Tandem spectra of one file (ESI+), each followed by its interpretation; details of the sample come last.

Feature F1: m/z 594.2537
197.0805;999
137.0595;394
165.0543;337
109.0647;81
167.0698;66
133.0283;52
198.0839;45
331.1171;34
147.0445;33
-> C29H40NO12+; most likely C29H36O12 as [M+NH4]+. No structure assigned. Likely class: Dibenzylbutane lignans. Eluted at 8.4 min.

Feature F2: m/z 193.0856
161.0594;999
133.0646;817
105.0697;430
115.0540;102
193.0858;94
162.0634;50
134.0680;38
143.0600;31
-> Ion formula C11H13O3+; adduct and structure open. Likely class: Phenols. Eluted at 8.4 min.

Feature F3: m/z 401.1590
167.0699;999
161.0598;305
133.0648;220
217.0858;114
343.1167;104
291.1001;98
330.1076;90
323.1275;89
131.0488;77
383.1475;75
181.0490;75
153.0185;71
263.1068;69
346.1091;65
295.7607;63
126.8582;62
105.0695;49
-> Fragment formulas: 343.1167 C19H19O6+, 291.1001 C19H15O3+, 217.0858 C13H13O3+, 167.0699 C9H11O3+, 161.0598 C10H9O2+, 133.0648 C9H9O+. Ion formula C22H25O7+; adduct and structure open. Eluted at 8.5 min.

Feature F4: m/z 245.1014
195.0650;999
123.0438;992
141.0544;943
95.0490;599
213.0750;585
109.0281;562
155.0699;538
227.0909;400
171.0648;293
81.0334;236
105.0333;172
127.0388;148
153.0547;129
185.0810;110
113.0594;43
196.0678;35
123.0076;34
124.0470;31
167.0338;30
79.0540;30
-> C11H17O6+; most likely C11H16O6 as [M+H]+. No structure assigned. Eluted at 8.5 min.

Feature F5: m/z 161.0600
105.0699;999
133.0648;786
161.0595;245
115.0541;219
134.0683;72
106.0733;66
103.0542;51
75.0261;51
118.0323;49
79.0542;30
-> Fragments: 133.0648 C9H9O+, 115.0541 C9H7+, 105.0699 C8H9+. Ion formula C10H9O2+; adduct and structure open. Eluted at 8.5 min.

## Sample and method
The study covers: Bacteria, Fungi
MS platform: Q Exactive Plus
Material: wood shavings extract
Method: reverse phase LC-MS/MS, Q Exactive Plus
Study: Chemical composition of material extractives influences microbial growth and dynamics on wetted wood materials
